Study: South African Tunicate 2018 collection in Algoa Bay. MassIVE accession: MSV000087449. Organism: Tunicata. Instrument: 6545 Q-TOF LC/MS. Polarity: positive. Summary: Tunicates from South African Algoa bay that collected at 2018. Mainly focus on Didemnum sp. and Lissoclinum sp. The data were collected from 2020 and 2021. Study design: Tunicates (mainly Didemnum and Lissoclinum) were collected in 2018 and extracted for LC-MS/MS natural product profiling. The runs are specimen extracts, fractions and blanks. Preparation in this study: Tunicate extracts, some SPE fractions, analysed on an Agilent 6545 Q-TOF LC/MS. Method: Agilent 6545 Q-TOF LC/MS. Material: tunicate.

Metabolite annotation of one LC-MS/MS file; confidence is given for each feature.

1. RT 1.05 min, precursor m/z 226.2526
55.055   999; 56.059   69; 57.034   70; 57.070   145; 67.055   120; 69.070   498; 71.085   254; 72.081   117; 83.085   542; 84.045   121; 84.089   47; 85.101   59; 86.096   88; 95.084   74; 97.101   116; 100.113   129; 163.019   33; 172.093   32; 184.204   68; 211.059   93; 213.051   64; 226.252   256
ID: Likely formula C15H31N ([M+H]+, ion C15H32N+).
Peak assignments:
- 226.252 C15H32N+ (precursor)
- 97.101 C7H13+
- 86.096 C5H12N+
- 85.101 C6H13+
- 83.085 C6H11+
- 72.081 C4H10N+
- 71.085 C5H11+
- 69.070 C5H9+
- 67.055 C5H7+
- 57.070 C4H9+
- 55.055 C4H7+
Structure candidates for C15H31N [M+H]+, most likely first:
- 2-methyl-6-nonylpiperidine, CCCCCCCCCC1CCCC(C)N1: 28%
- Pyrrolidine, 2-butyl-5-heptyl-, (2R,5R)-rel-, CCCCCCCC1CCC(CCCC)N1: 9%
- 2,6-dipentylpiperidine, CCCCCC1CCCC(CCCCC)N1: 4%
- 2-hexyl-5-pentylpyrrolidine, CCCCCCC1CCC(CCCCC)N1: 4%
- other: 55%

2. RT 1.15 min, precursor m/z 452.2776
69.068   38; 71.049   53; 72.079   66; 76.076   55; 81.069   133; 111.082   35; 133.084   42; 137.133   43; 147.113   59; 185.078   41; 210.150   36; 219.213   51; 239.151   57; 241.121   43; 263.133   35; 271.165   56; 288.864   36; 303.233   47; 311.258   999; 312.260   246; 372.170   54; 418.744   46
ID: lysophosphatidylethanolamine; LPE 16:1; C21H42NO7P; [M+H]+. The chain is known only by its carbons and double bonds.
Peak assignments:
- 311.258 C19H35O3+
- 303.233 C20H31O2+
- 137.133 C10H17+
- 76.076 C3H10NO+
- 71.049 C4H7O+

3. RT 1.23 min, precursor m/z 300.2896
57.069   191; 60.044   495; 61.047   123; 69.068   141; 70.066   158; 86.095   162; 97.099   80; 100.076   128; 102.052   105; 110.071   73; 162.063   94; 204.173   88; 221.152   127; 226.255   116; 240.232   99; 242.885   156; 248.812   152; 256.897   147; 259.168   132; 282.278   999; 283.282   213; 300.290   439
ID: Ion formula C18H38NO2+; adduct and structure open.
Peak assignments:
- 300.290 C18H38NO2+ (precursor)
- 282.278 C18H36NO+ (loss of H2O)
- 240.232 C15H30NO+ (loss of C3H8O)
- 100.076 C5H10NO+
- 70.066 C4H8N+
- 60.044 C2H6NO+
- 57.069 C4H9+

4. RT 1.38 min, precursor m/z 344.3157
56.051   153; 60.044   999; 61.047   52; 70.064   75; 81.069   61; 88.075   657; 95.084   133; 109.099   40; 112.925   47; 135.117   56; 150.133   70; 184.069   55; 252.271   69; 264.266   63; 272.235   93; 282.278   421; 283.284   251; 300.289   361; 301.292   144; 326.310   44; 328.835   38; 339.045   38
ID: Ion formula C20H42NO3+; adduct and structure open.
Peak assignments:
- 300.289 C18H38NO2+ (loss of C2H4O)
- 282.278 C18H36NO+ (loss of C2H6O2)
- 135.117 C10H15+
- 88.075 C4H10NO+
- 81.069 C6H9+
- 70.064 C4H8N+
- 60.044 C2H6NO+
Structure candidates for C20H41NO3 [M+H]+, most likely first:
- 4-(hydroxymethyl)-2-methyl-6-tetradecyl-1,3-oxazinan-5-ol, CCCCCCCCCCCCCCC1OC(C)NC(CO)C1O: 39%
- other: 61%

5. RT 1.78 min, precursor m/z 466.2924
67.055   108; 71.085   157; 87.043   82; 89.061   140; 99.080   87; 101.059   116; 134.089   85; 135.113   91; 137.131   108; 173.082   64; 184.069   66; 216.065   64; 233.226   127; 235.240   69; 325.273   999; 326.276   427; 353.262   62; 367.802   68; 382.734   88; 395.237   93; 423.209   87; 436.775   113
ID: Ion formula C22H45NO7P+; adduct and structure open. Class: Glycerophospholipids.
Peak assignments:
- 325.273 C20H37O3+
- 233.226 C17H29+
- 101.059 C5H9O2+
- 99.080 C6H11O+
- 71.085 C5H11+

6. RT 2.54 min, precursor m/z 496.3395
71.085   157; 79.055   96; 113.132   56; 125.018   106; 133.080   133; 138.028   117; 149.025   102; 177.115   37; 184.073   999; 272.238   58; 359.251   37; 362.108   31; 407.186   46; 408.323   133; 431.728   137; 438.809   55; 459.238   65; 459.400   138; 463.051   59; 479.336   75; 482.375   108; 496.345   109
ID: Ion formula C24H51NO7P+; adduct and structure open. Class: Glycerophospholipids.
Peak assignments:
- 408.323 C21H47NO4P+ (loss of C3H4O3)
- 272.238 C19H30N+
- 113.132 C8H17+
- 79.055 C6H7+
- 71.085 C5H11+

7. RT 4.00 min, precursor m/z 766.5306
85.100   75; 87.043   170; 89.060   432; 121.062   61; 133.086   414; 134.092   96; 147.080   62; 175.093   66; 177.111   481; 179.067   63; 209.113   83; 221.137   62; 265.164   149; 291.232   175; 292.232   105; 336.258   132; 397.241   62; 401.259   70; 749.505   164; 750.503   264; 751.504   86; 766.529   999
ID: Ion formula C39H76NO13+; adduct and structure open.
Peak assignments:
- 766.529 C39H76NO13+ (precursor)
- 750.503 C38H72NO13+ (loss of CH4)
- 749.505 C39H73O13+ (loss of NH3)
- 397.241 C18H37O9+
- 291.232 C19H31O2+
- 265.164 C12H25O6+
- 221.137 C10H21O5+
- 177.111 C8H17O4+
- 147.080 C10H11O+
- 133.086 C6H13O3+
- 89.060 C4H9O2+
- 87.043 C4H7O2+
- 85.100 C6H13+

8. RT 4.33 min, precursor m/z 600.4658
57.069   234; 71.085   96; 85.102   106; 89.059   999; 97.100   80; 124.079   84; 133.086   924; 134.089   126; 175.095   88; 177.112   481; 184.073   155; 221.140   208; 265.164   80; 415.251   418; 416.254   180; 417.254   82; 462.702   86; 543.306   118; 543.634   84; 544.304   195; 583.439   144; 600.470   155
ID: Ion formula C30H66NO10+; adduct and structure open. Class: Organooxygen compounds.
Peak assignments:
- 600.470 C30H66NO10+ (precursor)
- 583.439 C30H63O10+ (loss of NH3)
- 415.251 C18H39O10+
- 265.164 C12H25O6+
- 221.140 C13H19NO2+•
- 177.112 C8H17O4+
- 175.095 C8H15O4+
- 133.086 C6H13O3+
- 97.100 C7H13+
- 89.059 C4H9O2+
- 85.102 C6H13+
- 71.085 C5H11+
- 57.069 C4H9+

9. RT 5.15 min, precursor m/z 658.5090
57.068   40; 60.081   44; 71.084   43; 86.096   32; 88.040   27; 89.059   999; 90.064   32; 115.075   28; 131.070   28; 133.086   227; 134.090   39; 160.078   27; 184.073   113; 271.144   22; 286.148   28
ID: Likely formula C33H68O11 ([M+NH4]+, ion C33H72NO11+). Class: Organooxygen compounds.
Peak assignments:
- 133.086 C6H13O3+
- 89.059 C4H9O2+
Structure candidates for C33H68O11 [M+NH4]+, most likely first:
- C13-Alcohol-10-ethoxylate, CCCCCCCCCCCCCOCCOCCOCCOCCOCCOCCOCCOCCOCCOCCO: 52%
- CC(C)CCCCCCCCCCOCCOCCOCCOCCOCCOCCOCCOCCOCCOCCO: 5%
- other: 43%

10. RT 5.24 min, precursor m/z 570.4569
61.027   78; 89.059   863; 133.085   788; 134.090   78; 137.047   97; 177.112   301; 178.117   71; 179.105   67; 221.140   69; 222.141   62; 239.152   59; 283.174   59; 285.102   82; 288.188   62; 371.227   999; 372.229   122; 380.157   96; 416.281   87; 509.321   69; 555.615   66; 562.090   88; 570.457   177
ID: Likely formula C29H60O9 ([M+NH4]+, ion C29H64NO9+). Class: Organooxygen compounds.
Peak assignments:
- 570.457 C29H64NO9+ (precursor)
- 371.227 C16H35O9+
- 283.174 C12H27O7+
- 177.112 C8H17O4+
- 133.085 C6H13O3+
- 89.059 C4H9O2+
Structure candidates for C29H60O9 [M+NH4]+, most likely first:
- CCCCCCCCCCCC(C)OCCOCCOCCOCCOCCOCCOCCOCCO: 26%
- CCCCCCCCCCCCCOCCOCCOCCOCCOCCOCCOCCOCCO: 14%
- CCCCCCCCCCC(CC)OCCOCCOCCOCCOCCOCCOCCOCCO (in silico): 4%
- CCCCCCC(CCCCCC)OCCOCCOCCOCCOCCOCCOCCOCCO (in silico): 3%
- other: 53%

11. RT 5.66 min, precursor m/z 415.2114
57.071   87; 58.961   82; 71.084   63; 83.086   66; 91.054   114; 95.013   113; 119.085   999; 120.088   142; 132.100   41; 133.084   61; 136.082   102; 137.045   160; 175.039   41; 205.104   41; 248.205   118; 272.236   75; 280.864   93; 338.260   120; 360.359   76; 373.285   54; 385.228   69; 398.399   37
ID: Ion formula C24H31O6+; adduct and structure open.
Peak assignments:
- 175.039 C10H7O3+
- 137.045 C4H9O5+
- 119.085 C9H11+
- 95.013 C5H3O2+
- 91.054 C7H7+
- 83.086 C6H11+

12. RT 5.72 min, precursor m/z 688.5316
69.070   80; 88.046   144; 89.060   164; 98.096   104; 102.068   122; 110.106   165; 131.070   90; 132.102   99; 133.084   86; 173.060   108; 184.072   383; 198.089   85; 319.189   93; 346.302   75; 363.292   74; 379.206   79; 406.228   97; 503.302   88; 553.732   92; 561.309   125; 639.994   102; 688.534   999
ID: ether phosphatidylcholine; PC O-30:2; C38H74NO7P; [M+H]+. Sum composition; the individual chains are not resolved.
Peak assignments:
- 688.534 C38H75NO7P+ (precursor)
- 363.292 C26H37N+•
- 319.189 C19H27O4+
- 198.089 C6H17NO4P+
- 173.060 C11H9O2+
- 132.102 C6H14NO2+
- 131.070 C6H11O3+
- 98.096 C6H12N+
- 69.070 C5H9+

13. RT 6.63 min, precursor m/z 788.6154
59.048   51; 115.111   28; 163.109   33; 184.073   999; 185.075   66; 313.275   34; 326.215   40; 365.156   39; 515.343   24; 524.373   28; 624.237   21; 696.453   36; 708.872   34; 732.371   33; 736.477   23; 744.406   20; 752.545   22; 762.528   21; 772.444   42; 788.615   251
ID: Lipid: PC 36:1 (C44H86NO8P, [M+H]+).

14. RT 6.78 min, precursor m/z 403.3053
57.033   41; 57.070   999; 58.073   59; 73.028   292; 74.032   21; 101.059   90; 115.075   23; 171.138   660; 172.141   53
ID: Ion formula C22H43O6+; adduct and structure open.
Peak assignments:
- 171.138 C10H19O2+
- 101.059 C5H9O2+
- 73.028 C3H5O2+
- 57.070 C4H9+
- 57.033 C3H5O+
Structure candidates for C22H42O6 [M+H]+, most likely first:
- Triethylene glycol bis(2-ethylhexanoate), CCCCC(CC)C(=O)OCCOCCOCCOC(=O)C(CC)CCCC: 44%
- CCCCC(CC)C(=O)OC(C)OCCOC(C)OC(=O)C(CC)CCCC: 3%
- Span 40, CCCCCCCCCCCCCCCC(=O)OCC(O)C1OCC(O)C1O: 3%
- CCCC(CCC)C(=O)OCCOCCOCCOC(=O)C(CCC)CCC (in silico): 3%
- other: 47%

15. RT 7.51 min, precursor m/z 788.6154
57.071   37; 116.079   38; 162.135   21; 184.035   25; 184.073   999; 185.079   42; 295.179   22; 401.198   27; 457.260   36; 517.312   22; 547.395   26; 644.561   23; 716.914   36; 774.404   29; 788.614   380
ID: phosphatidylcholine; PC 36:1; C44H86NO8P; [M+H]+. Only the total of carbons and double bonds is known.

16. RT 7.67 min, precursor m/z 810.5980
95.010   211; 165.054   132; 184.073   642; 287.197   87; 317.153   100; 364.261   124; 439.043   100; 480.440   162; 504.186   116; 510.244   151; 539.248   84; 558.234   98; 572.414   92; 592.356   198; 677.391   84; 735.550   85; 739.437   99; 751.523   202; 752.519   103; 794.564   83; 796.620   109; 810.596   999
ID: Ion formula C44H86NNaO8P+; adduct and structure open. Class: Glycerophospholipids. Another ion of the same compound would help confirm this.
Peak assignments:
- 810.596 C44H86NNaO8P+ (precursor)
- 794.564 C43H82NNaO8P+ (loss of CH4)
- 752.519 C40H76NNaO8P+ (loss of C4H10)
- 751.523 C41H77NaO8P+ (loss of C3H9N)
- 287.197 C17H28NaO2+
- 165.054 C9H9O3+
- 95.010 C3H4NaO2+

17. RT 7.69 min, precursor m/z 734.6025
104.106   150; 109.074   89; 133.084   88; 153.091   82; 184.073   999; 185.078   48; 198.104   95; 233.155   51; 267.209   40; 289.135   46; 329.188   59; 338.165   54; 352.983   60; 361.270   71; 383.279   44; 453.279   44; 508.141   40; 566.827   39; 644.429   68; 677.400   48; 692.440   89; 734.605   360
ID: Lipid: PC O-33:0 (C41H84NO7P, [M+H]+).
Peak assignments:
- 734.605 C41H85NO7P+ (precursor)
- 153.091 C9H13O2+

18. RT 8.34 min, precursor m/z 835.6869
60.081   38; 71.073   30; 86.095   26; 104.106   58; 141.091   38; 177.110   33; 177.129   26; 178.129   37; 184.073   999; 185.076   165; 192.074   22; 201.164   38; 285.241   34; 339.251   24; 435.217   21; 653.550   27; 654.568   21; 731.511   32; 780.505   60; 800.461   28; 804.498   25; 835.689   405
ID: Ion formula C46H96N2O8P+; adduct and structure open.
Peak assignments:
- 835.689 C46H96N2O8P+ (precursor)
- 104.106 C5H14NO+

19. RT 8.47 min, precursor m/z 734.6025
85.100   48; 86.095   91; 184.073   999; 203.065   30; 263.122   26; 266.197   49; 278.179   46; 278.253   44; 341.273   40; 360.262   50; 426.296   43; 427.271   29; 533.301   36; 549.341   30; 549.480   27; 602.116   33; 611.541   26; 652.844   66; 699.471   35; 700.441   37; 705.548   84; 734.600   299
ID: ether phosphatidylcholine; PC O-33:0; C41H84NO7P; [M+H]+.
Peak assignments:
- 734.600 C41H85NO7P+ (precursor)
- 426.296 C20H45NO6P+
- 85.100 C6H13+

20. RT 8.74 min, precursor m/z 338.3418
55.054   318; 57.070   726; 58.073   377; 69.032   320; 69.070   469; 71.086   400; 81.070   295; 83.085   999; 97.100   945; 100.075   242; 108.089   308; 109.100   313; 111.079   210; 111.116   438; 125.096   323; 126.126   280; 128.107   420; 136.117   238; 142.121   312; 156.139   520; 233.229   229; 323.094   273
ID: Ion formula C22H44NO+; adduct and structure open.
Peak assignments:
- 156.139 C9H18NO+
- 128.107 C7H14NO+
- 125.096 C8H13O+
- 111.116 C8H15+
- 109.100 C8H13+
- 83.085 C6H11+
- 81.070 C6H9+
- 71.086 C5H11+
- 69.070 C5H9+
- 57.070 C4H9+
- 55.054 C4H7+
